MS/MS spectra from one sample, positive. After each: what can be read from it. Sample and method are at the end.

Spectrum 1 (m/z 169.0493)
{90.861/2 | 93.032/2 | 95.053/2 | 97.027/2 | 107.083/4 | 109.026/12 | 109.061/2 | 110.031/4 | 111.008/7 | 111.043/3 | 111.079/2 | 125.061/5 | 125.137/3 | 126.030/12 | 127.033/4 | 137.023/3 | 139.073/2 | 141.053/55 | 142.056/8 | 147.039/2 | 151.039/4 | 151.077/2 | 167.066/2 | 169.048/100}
Composition C8H9O4+; not identified further. Confidence 0.99. tR 2.1 min.
Peak formulas, by exact mass: 93.032 = C6H5O+ (loss of C2H4O3); 97.027 = C5H5O2+ (loss of C3H4O2); 111.008 = C5H3O3+ (loss of C3H6O); 111.043 = C6H7O2+ (loss of C2H2O2); 137.023 = C7H5O3+ (loss of CH4O); 141.053 = C7H9O3+ (loss of CO); 151.039 = C8H7O3+ (loss of H2O); 169.048 = C8H9O4+ precursor

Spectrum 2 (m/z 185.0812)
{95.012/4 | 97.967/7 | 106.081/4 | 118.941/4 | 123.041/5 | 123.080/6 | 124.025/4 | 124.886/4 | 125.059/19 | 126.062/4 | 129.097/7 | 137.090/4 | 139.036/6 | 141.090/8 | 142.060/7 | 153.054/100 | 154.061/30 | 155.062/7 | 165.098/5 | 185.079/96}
Composition C9H13O4+; not identified further. Possibly formed in the source. Confidence 0.99. tR 2.3 min.
Peak formulas, by exact mass: 95.012 = C5H3O2+ (loss of C4H10O2); 123.080 = C8H11O+ (loss of CH2O3); 125.059 = C7H9O2+ (loss of C2H4O2); 141.090 = C8H13O2+ (loss of CO2); 153.054 = C8H9O3+ (loss of CH4O); 185.079 = C9H13O4+ precursor

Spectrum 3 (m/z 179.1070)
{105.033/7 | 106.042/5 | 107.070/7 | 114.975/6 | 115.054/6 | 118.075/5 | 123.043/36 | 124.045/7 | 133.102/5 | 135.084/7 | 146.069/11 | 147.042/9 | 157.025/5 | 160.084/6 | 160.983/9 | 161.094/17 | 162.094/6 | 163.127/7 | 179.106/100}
Composition C11H15O2+; not identified further. Confidence 0.96. tR 4.7 min.
Peak formulas, by exact mass: 105.033 = C7H5O+ (loss of C4H10O); 115.054 = C9H7+ (loss of C2H8O2); 123.043 = C7H7O2+ (loss of C4H8); 133.102 = C10H13+ (loss of CH2O2); 161.094 = C11H13O+ (loss of H2O); 179.106 = C11H15O2+ precursor
Structure candidates for C11H14O2 [M+H]+, most likely first: 2,2-dimethyl-4,6-dihydro-3H-chromen-7-one, CC1(C)CCC2=CCC(=O)C=C2O1: 0.09; Butyl benzoate, CCCCOC(=O)c1ccccc1: 0.09; 2,2-dimethyl-5,8-dihydro-3H-chromen-4-one, CC1(C)CC(=O)C2=C(CC=CC2)O1: 0.04; other: 0.78

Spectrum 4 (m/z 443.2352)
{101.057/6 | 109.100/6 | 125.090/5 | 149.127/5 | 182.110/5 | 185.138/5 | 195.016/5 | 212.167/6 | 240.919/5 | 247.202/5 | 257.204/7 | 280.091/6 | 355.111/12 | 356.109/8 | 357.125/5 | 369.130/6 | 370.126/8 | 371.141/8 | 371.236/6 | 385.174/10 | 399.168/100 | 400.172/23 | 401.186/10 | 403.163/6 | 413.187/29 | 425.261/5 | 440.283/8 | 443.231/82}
Composition C28H31N2O3+; not identified further. Likely class: Benzopyrans. Confidence 0.98. tR 4.9 min.
Peak formulas, by exact mass: 101.057 = C5H9O2+; 109.100 = C8H13+; 149.127 = C6H17N2O2+; 357.125 = C22H17N2O3+ (loss of C6H14); 371.141 = C23H19N2O3+ (loss of C5H12); 371.236 = C27H31O+ (loss of CN2O2); 385.174 = C26H25O3+ (loss of C2H6N2); 399.168 = C25H23N2O3+ (loss of C3H8); 401.186 = C25H25N2O3+ (loss of C3H6); 413.187 = C26H25N2O3+ (loss of C2H6); 443.231 = C28H31N2O3+ precursor

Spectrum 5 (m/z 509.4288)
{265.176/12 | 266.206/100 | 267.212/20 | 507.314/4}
Composition C28H58N2NaO4+; not identified further. This ion alone may not settle the call. Confidence 0.94. tR 5.3 min.
Peak formulas, by exact mass: 266.206 = C14H29NNaO2+

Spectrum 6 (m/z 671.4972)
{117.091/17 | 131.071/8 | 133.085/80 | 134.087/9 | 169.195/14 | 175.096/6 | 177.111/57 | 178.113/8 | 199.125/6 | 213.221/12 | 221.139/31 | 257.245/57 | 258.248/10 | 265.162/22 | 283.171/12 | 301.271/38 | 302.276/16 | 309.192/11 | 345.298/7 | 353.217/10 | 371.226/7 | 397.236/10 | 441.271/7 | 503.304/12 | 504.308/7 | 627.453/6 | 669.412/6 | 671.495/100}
Ion C34H71O12+, likely [M+H]+ of C34H70O12; structure open. Likely class: Organooxygen compounds. Confidence 0.91. tR 6.6 min.
Peak formulas, by exact mass: 117.091 = C6H13O2+; 131.071 = C6H11O3+; 133.085 = C6H13O3+; 169.195 = C12H25+; 175.096 = C8H15O4+; 177.111 = C8H17O4+; 213.221 = C14H29O+; 221.139 = C10H21O5+; 257.245 = C16H33O2+; 265.162 = C12H25O6+; 301.271 = C18H37O3+; 309.192 = C14H29O7+; 345.298 = C20H41O4+; 353.217 = C16H33O8+; 371.226 = C16H35O9+; 441.271 = C20H41O10+; 503.304 = C22H47O12+; 671.495 = C34H71O12+ precursor
Structure candidates for C34H70O12 [M+H]+, most likely first: CCCCCCCCCCCCOCCOCCOCCOCCOCCOCCOCCOCCOCCOCCOCCO: 0.45; other: 0.55

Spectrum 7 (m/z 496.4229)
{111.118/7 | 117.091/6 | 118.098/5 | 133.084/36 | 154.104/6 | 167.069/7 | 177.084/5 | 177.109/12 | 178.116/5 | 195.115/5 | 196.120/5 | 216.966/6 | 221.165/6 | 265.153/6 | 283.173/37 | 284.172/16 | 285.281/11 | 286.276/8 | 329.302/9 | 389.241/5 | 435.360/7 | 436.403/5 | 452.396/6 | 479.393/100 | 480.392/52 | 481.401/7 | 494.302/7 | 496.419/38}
Composition C26H58NO7+; not identified further. Likely class: Organooxygen compounds. Confidence 0.97. tR 7.3 min.
Peak formulas, by exact mass: 117.091 = C6H13O2+; 167.069 = C9H11O3+; 283.173 = C12H27O7+; 284.172 = C11H26NO7+; 435.360 = C24H51O6+ (loss of C2H7NO); 479.393 = C26H55O7+ (loss of NH3); 480.392 = C25H54NO7+ (loss of CH4); 496.419 = C26H58NO7+ precursor

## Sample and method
Species: Homo sapiens
Instrument: maXis
Material: skin swab
Study: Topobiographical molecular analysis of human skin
